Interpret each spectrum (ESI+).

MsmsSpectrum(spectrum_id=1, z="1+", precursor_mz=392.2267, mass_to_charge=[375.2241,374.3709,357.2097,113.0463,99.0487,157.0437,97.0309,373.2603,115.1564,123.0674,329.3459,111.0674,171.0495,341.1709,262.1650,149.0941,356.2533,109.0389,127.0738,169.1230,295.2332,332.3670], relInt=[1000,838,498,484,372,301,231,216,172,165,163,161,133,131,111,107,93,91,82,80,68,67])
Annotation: Unknown. It comes off at 0.9 min.

MsmsSpectrum(spectrum_id=2, z="1+", precursor_mz=318.1898, mass_to_charge=[99.0435,97.0642,157.0853,115.0748,101.0592,113.0592,123.0799,141.0906,318.1872,95.0851,109.0642,137.0955,111.0432,145.0488,169.0854,127.0748,125.0592,111.0796,109.1005,143.0705,165.0901], relInt=[1000,409,376,352,139,130,76,73,72,71,66,53,50,49,47,41,39,33,31,31,31], label=["C5H7O2+","C6H9O+","C8H13O3+","C6H11O2+","C5H9O2+","C6H9O2+","C8H11O+","C8H13O2+","","C7H11+","C7H9O+","C9H13O+","C6H7O2+","C6H9O4+","C9H13O3+","C7H11O2+","","","","",""])
Annotation: Ion C15H28NO6+, likely [M+NH4]+ of C15H24O6; structure open. It comes off at 1.0 min.

MsmsSpectrum(spectrum_id=3, z="1+", precursor_mz=318.1897, mass_to_charge=[99.0435,157.0854,97.0642,115.0749,101.0592,113.0592,141.0908,123.0801,318.1880,95.0854,169.0853,145.0495,125.0594,111.0435,137.0953,111.0791,109.1004,109.0643,143.0696,125.0946], relInt=[1000,395,392,377,142,129,81,80,72,58,53,49,48,41,41,40,40,39,33,32], label=["C5H7O2+","C8H13O3+","C6H9O+","C6H11O2+","C5H9O2+","C6H9O2+","C8H13O2+","C8H11O+","C15H28NO6+ (precursor)","C7H11+","C9H13O3+","C6H9O4+","C7H9O2+","C6H7O2+","C9H13O+","","","","",""])
Annotation: Ion C15H28NO6+, likely [M+NH4]+ of C15H24O6; structure open. It comes off at 1.6 min.

MsmsSpectrum(spectrum_id=4, z="1+", precursor_mz=318.1901, mass_to_charge=[99.0435,97.0643,157.0856,115.0749,101.0592,113.0593,318.1889,141.0908,123.0801,169.0851,145.0492,95.0851,137.0961,111.0436,109.0643,125.0594,127.0746,203.0898,109.1004,142.0986], relInt=[1000,407,405,339,159,108,95,86,76,71,60,54,52,49,48,43,39,36,31,30], label=["C5H7O2+","C6H9O+","C8H13O3+","C6H11O2+","C5H9O2+","C6H9O2+","C15H28NO6+ (precursor)","C8H13O2+","C8H11O+","C9H13O3+","C6H9O4+","C7H11+","C9H13O+","C6H7O2+","C7H9O+","C7H9O2+","","","",""])
Annotation: Ion C15H28NO6+, likely [M+NH4]+ of C15H24O6; structure open. It comes off at 2.0 min.

MsmsSpectrum(spectrum_id=5, z="1+", precursor_mz=318.1899, mass_to_charge=[99.0435,97.0643,157.0855,115.0749,101.0593,113.0593,141.0908,123.0801,109.0644,318.1895,95.0852,169.0859,145.0489,111.0433,125.0597,111.0803,165.0904,203.0912,127.0751,137.0963,142.0979,139.0753], relInt=[1000,459,401,352,145,108,88,71,67,59,58,57,53,52,50,46,40,38,33,33,33,30], label=["C5H7O2+","C6H9O+","C8H13O3+","C6H11O2+","C5H9O2+","C6H9O2+","C8H13O2+","C8H11O+","C7H9O+","C15H28NO6+ (precursor)","C7H11+","C9H13O3+","C6H9O4+","C6H7O2+","C7H9O2+","C7H11O+","C10H13O2+","","","","",""])
Annotation: Ion C15H28NO6+, likely [M+NH4]+ of C15H24O6; structure open. It comes off at 2.4 min.

MsmsSpectrum(spectrum_id=6, z="1+", precursor_mz=318.1902, mass_to_charge=[99.0436,97.0643,157.0854,115.0749,101.0593,113.0595,141.0905,123.0799,257.9952,95.0848,169.0853,111.0800,125.0589,111.0431,109.0642,142.0984,276.0059,203.0904,137.0961,143.0700,145.0500,127.0754], relInt=[1000,446,396,353,159,123,90,85,59,54,50,47,45,45,43,42,42,40,39,38,36,33], label=["C5H7O2+","C6H9O+","C8H13O3+","C6H11O2+","C5H9O2+","C6H9O2+","C8H13O2+","C8H11O+","","C7H11+","C9H13O3+","C7H11O+","C7H9O2+","C6H7O2+","C7H9O+","","","","","","",""])
Annotation: Ion formula C15H28NO6+; adduct and structure open. It comes off at 2.6 min.

MsmsSpectrum(spectrum_id=7, z="1+", precursor_mz=318.1901, mass_to_charge=[99.0436,157.0855,97.0643,115.0749,101.0593,113.0593,141.0907,127.0746,169.0855,123.0802,111.0436,109.0647,95.0850,165.0915,125.0595,203.0910,301.1282,137.0964,167.1063,195.1016,111.0804,145.0493], relInt=[1000,406,400,343,132,118,82,76,66,61,58,52,48,45,43,38,37,35,33,32,31,31], label=["C5H7O2+","C8H13O3+","C6H9O+","C6H11O2+","C5H9O2+","C6H9O2+","C8H13O2+","C7H11O2+","C9H13O3+","C8H11O+","C6H7O2+","C7H9O+","C7H11+","C10H13O2+","C7H9O2+","","","","","","",""])
Annotation: Ion C15H28NO6+, likely [M+NH4]+ of C15H24O6; structure open. It comes off at 2.8 min.

MsmsSpectrum(spectrum_id=8, z="1+", precursor_mz=318.1903, mass_to_charge=[99.0436,97.0643,157.0855,115.0749,101.0592,113.0592,123.0801,318.1899,169.0856,141.0902,95.0850,145.0488,109.0643,125.0590,111.0435,111.0801,127.0750,109.1005,203.0925,143.0694,137.0959], relInt=[1000,429,425,374,139,125,90,80,68,68,65,59,53,47,45,42,41,39,37,35,34], label=["C5H7O2+","C6H9O+","C8H13O3+","C6H11O2+","C5H9O2+","C6H9O2+","C8H11O+","C15H28NO6+ (precursor)","C9H13O3+","C8H13O2+","C7H11+","C6H9O4+","C7H9O+","C7H9O2+","C6H7O2+","C7H11O+","C7H11O2+","","","",""])
Annotation: Ion formula C15H28NO6+; adduct and structure open. It comes off at 2.9 min.

MsmsSpectrum(spectrum_id=9, z="1+", precursor_mz=318.1902, mass_to_charge=[99.0436,97.0643,157.0854,115.0749,101.0593,113.0593,141.0905,123.0800,318.1898,169.0856,145.0494,95.0849,109.0646,125.0593,111.0433,127.0748,165.0908,111.0806,203.0903], relInt=[1000,453,433,402,125,106,95,80,79,66,66,58,57,55,48,41,37,37,34], label=["C5H7O2+","C6H9O+","C8H13O3+","C6H11O2+","C5H9O2+","C6H9O2+","C8H13O2+","C8H11O+","C15H28NO6+ (precursor)","C9H13O3+","C6H9O4+","C7H11+","C7H9O+","C7H9O2+","C6H7O2+","C7H11O2+","","",""])
Annotation: Ion C15H28NO6+, likely [M+NH4]+ of C15H24O6; structure open. It comes off at 3.1 min.

MsmsSpectrum(spectrum_id=10, z="1+", precursor_mz=492.2792, mass_to_charge=[99.0436,97.0642,113.0593,115.0749,101.0593,131.0699,111.0800,123.0801,474.4653,95.0846,137.0960,157.0848,141.0907,139.0745,169.0855,109.1005,99.0800,125.0595,121.1014,155.1068,111.0428,139.1126], relInt=[1000,776,589,510,505,325,253,251,238,232,172,138,128,123,114,110,104,91,82,74,71,66], label=["C5H7O2+","C6H9O+","C6H9O2+","C6H11O2+","C5H9O2+","C6H11O3+","C7H11O+","C8H11O+","","C7H11+","C9H13O+","C8H13O3+","C8H13O2+","C8H11O2+","C9H13O3+","C8H13+","C6H11O+","C7H9O2+","C9H13+","C9H15O2+","","C9H15O+"])
Annotation: Ion formula C23H42NO10+; adduct and structure open. It comes off at 3.8 min.

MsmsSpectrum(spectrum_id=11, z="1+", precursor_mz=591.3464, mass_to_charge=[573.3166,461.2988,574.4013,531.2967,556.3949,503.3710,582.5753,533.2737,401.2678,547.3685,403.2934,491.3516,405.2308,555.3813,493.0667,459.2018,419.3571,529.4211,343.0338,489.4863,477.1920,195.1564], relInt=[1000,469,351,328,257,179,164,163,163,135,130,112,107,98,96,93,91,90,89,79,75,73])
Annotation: Not annotated. It comes off at 3.9 min.

MsmsSpectrum(spectrum_id=12, z="1+", precursor_mz=318.1901, mass_to_charge=[99.0436,157.0856,97.0643,115.0750,113.0593,123.0800,101.0593,141.0909,95.0850,318.1901,169.0855,125.0593,143.0702,165.0901,111.0802,111.0439,145.0496,109.0648,137.0950], relInt=[1000,411,409,382,174,115,100,94,68,66,55,50,49,42,41,39,34,33,31], label=["C5H7O2+","C8H13O3+","C6H9O+","C6H11O2+","C6H9O2+","C8H11O+","C5H9O2+","C8H13O2+","C7H11+","C15H28NO6+ (precursor)","C9H13O3+","C7H9O2+","C7H11O3+","C10H13O2+","C7H11O+","","","",""])
Annotation: Ion C15H28NO6+, likely [M+NH4]+ of C15H24O6; structure open. It comes off at 3.9 min.

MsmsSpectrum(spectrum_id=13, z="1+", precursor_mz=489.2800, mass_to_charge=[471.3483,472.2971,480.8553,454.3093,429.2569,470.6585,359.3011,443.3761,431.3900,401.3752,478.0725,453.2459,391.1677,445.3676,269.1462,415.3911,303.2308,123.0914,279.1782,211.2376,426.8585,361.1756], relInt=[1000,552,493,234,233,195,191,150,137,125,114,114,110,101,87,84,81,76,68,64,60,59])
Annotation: Unknown. It comes off at 4.1 min.

MsmsSpectrum(spectrum_id=14, z="1+", precursor_mz=318.1901, mass_to_charge=[99.0436,97.0643,157.0855,115.0749,101.0593,113.0595,141.0906,123.0803,318.1857,125.0593,95.0852,169.0861,109.0645,145.0493,111.0434,127.0749,111.0793,109.1010], relInt=[1000,448,385,358,139,115,89,81,71,59,58,58,53,47,43,39,32,30], label=["C5H7O2+","C6H9O+","C8H13O3+","C6H11O2+","C5H9O2+","C6H9O2+","C8H13O2+","C8H11O+","","C7H9O2+","C7H11+","C9H13O3+","C7H9O+","C6H9O4+","C6H7O2+","","",""])
Annotation: Ion C15H28NO6+, likely [M+NH4]+ of C15H24O6; structure open. It comes off at 4.2 min.

MsmsSpectrum(spectrum_id=15, z="1+", precursor_mz=318.1899, mass_to_charge=[99.0436,97.0643,157.0854,115.0750,101.0592,113.0596,141.0906,109.0646,123.0802,95.0852,169.0859,111.0801,145.0494,318.1894,125.0598,165.0906,111.0435,137.0953,203.0904], relInt=[1000,427,376,337,130,112,69,65,64,62,62,60,58,57,41,40,39,38,36], label=["C5H7O2+","C6H9O+","C8H13O3+","C6H11O2+","C5H9O2+","C6H9O2+","C8H13O2+","C7H9O+","C8H11O+","C7H11+","C9H13O3+","C7H11O+","C6H9O4+","C15H28NO6+ (precursor)","C7H9O2+","","","",""])
Annotation: Ion formula C15H28NO6+; adduct and structure open. It comes off at 4.3 min.

MsmsSpectrum(spectrum_id=16, z="1+", precursor_mz=318.1901, mass_to_charge=[99.0436,97.0643,157.0855,115.0750,101.0593,123.0801,113.0593,318.1886,141.0909,169.0854,95.0850,137.0958,109.0647,111.0434,145.0487,111.0803,142.0985,125.0595,153.0906,127.0749,109.1009,203.0918], relInt=[1000,438,411,364,149,103,103,83,79,63,57,51,51,50,49,46,45,40,37,33,33,31], label=["C5H7O2+","C6H9O+","C8H13O3+","C6H11O2+","C5H9O2+","C8H11O+","C6H9O2+","C15H28NO6+ (precursor)","C8H13O2+","C9H13O3+","C7H11+","C9H13O+","C7H9O+","C6H7O2+","C6H9O4+","C7H11O+","","C7H9O2+","","","",""])
Annotation: Ion formula C15H28NO6+; adduct and structure open. It comes off at 4.5 min.

MsmsSpectrum(spectrum_id=17, z="1+", precursor_mz=318.1902, mass_to_charge=[99.0436,97.0644,157.0856,115.0750,101.0593,113.0593,123.0801,141.0910,109.0647,318.1891,145.0491,95.0849,125.0596,169.0860,137.0959,109.1010,203.0905,111.0435,143.0701,111.0802,121.1007,127.0748], relInt=[1000,423,400,365,139,127,92,85,70,66,59,57,57,51,47,45,45,34,34,33,33,31], label=["C5H7O2+","C6H9O+","C8H13O3+","C6H11O2+","C5H9O2+","C6H9O2+","C8H11O+","C8H13O2+","C7H9O+","C15H28NO6+ (precursor)","C6H9O4+","C7H11+","C7H9O2+","C9H13O3+","C9H13O+","C8H13+","C9H15O5+","","","","",""])
Annotation: Ion C15H28NO6+, likely [M+NH4]+ of C15H24O6; structure open. It comes off at 4.7 min.

MsmsSpectrum(spectrum_id=18, z="1+", precursor_mz=492.2787, mass_to_charge=[99.0436,97.0644,113.0594,101.0593,131.0701,123.0803,115.0748,111.0801,127.0751,474.4652,109.0643,95.0854,157.0855,95.0482,169.0864,121.1013,141.0906,99.0801,109.1012,139.0751,125.0601,137.0958], relInt=[1000,704,521,417,409,351,348,295,196,171,150,148,114,112,110,108,98,95,91,87,86,80], label=["C5H7O2+","C6H9O+","C6H9O2+","C5H9O2+","C6H11O3+","C8H11O+","C6H11O2+","C7H11O+","C7H11O2+","","C7H9O+","C7H11+","C8H13O3+","C6H7O+","C9H13O3+","C9H13+","C8H13O2+","C6H11O+","C8H13+","C8H11O2+","C7H9O2+","C9H13O+"])
Annotation: Ion formula C23H42NO10+; adduct and structure open. It comes off at 4.8 min.

MsmsSpectrum(spectrum_id=19, z="1+", precursor_mz=399.2500, mass_to_charge=[199.0726,299.1613,143.0101,101.0957,98.9838,123.0415,243.0988,267.1197,111.0437,399.2548,124.9996], relInt=[1000,317,160,109,52,45,45,44,34,31,30], label=["C6H16O5P+","C12H28O6P+","C2H8O5P+","C6H13O+","H4O4P+","","C8H20O6P+","","","C18H40O7P+ (precursor)","C2H6O4P+"])
Annotation: C18H39O7P, [M+H]+: Tri(butoxyethyl)phosphate or an isomer (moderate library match). CCCCOCCOP(=O)(OCCOCCCC)OCCOCCCC. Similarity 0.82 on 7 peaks. It comes off at 4.9 min.

MsmsSpectrum(spectrum_id=20, z="1+", precursor_mz=492.2788, mass_to_charge=[99.0435,97.0643,131.0698,113.0594,101.0592,115.0750,123.0802,111.0799,141.0910,95.0852,474.4657,157.0862,121.0999,139.0756,109.1009,95.0489,142.0987,137.0956,99.0792,109.0644,127.0743,125.0592], relInt=[1000,750,554,552,444,422,367,336,209,197,162,151,136,120,114,105,99,99,91,88,81,75], label=["C5H7O2+","C6H9O+","C6H11O3+","C6H9O2+","C5H9O2+","C6H11O2+","C8H11O+","C7H11O+","C8H13O2+","C7H11+","","C8H13O3+","","C8H11O2+","C8H13+","C6H7O+","","C9H13O+","C6H11O+","C7H9O+","C7H11O2+","C7H9O2+"])
Annotation: Ion formula C23H42NO10+; adduct and structure open. It comes off at 5.0 min.

MsmsSpectrum(spectrum_id=21, z="1+", precursor_mz=492.2783, mass_to_charge=[99.0436,97.0642,113.0593,115.0749,131.0698,111.0801,101.0591,123.0799,474.4674,157.0851,95.0852,141.0907,137.0959,109.0641,127.0754,280.2666,95.0485,142.0999,125.0598,169.0860,155.1052,111.0425], relInt=[1000,760,488,459,423,411,363,293,241,189,183,159,139,125,114,98,92,86,80,78,77,77], label=["C5H7O2+","C6H9O+","C6H9O2+","C6H11O2+","C6H11O3+","C7H11O+","C5H9O2+","C8H11O+","","C8H13O3+","C7H11+","C8H13O2+","C9H13O+","C7H9O+","C7H11O2+","","C6H7O+","","C7H9O2+","C9H13O3+","",""])
Annotation: Ion formula C23H42NO10+; adduct and structure open. It comes off at 5.1 min.

MsmsSpectrum(spectrum_id=22, z="1+", precursor_mz=318.1902, mass_to_charge=[99.0436,97.0643,157.0855,115.0749,101.0593,113.0593,95.0849,123.0801,318.1902,109.0646,141.0908,111.0437,125.0594,145.0491,169.0864,109.1005,137.0960,127.0749,111.0798,99.0804,165.0912], relInt=[1000,437,394,372,161,130,80,78,68,67,64,56,53,51,48,44,39,37,34,33,30], label=["C5H7O2+","C6H9O+","C8H13O3+","C6H11O2+","C5H9O2+","C6H9O2+","C7H11+","C8H11O+","C15H28NO6+ (precursor)","C7H9O+","C8H13O2+","C6H7O2+","C7H9O2+","C6H9O4+","C9H13O3+","C8H13+","","","","",""])
Annotation: Ion formula C15H28NO6+; adduct and structure open. It comes off at 5.3 min.

MsmsSpectrum(spectrum_id=23, z="1+", precursor_mz=399.2499, mass_to_charge=[199.0725,299.1612,143.0101,101.0956,98.9837,124.9996,123.0413,267.1201,243.0986,111.0436,181.0835], relInt=[1000,216,197,149,92,59,55,52,49,37,31], label=["C6H16O5P+","C12H28O6P+","C2H8O5P+","C6H13O+","H4O4P+","C2H6O4P+","","","C8H20O6P+","",""])
Annotation: Tentative: Tri(butoxyethyl)phosphate (C18H39O7P, [M+H]+), CCCCOCCOP(=O)(OCCOCCCC)OCCOCCCC, or a close isomer. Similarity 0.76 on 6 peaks. It comes off at 5.4 min.

MsmsSpectrum(spectrum_id=24, z="1+", precursor_mz=399.2499, mass_to_charge=[199.0724,299.1611,143.0100,101.0956,98.9837,124.9995,267.1198,243.0986,123.0414,111.0436], relInt=[1000,218,198,129,96,50,44,37,36,32], label=["C6H16O5P+","C12H28O6P+","C2H8O5P+","C6H13O+","H4O4P+","C2H6O4P+","","C8H20O6P+","",""])
Annotation: Level 3: C18H39O7P | [M+H]+ | Tri(butoxyethyl)phosphate or isomer | O(CCCC)CCOP(=O)(OCCOCCCC)OCCOCCCC. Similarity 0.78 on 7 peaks. It comes off at 5.8 min.

MsmsSpectrum(spectrum_id=25, z="1+", precursor_mz=362.2162, mass_to_charge=[99.0436,97.0643,113.0595,101.0594,111.0799,115.0749,132.1379,123.0800,157.0861,131.0705,141.0904,127.0752,95.0847,109.1004,139.0753,121.1010,95.0488,125.0596,137.0961,135.1166,153.0915,188.1811], relInt=[1000,934,644,426,361,354,316,312,283,232,182,156,146,142,141,140,134,118,117,114,104,99], label=["C5H7O2+","C6H9O+","C6H9O2+","C5H9O2+","C7H11O+","C6H11O2+","","C8H11O+","C8H13O3+","C6H11O3+","C8H13O2+","C7H11O2+","C7H11+","C8H13+","C8H11O2+","C9H13+","C6H7O+","C7H9O2+","C9H13O+","C10H15+","C9H13O2+",""])
Annotation: Ion formula C17H32NO7+; adduct and structure open. It comes off at 5.9 min.

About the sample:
Mass spectrometer: LTQ Velos ETD
Run type: blank
Method: LC-MS/MS lipidomics, positive mode
Project: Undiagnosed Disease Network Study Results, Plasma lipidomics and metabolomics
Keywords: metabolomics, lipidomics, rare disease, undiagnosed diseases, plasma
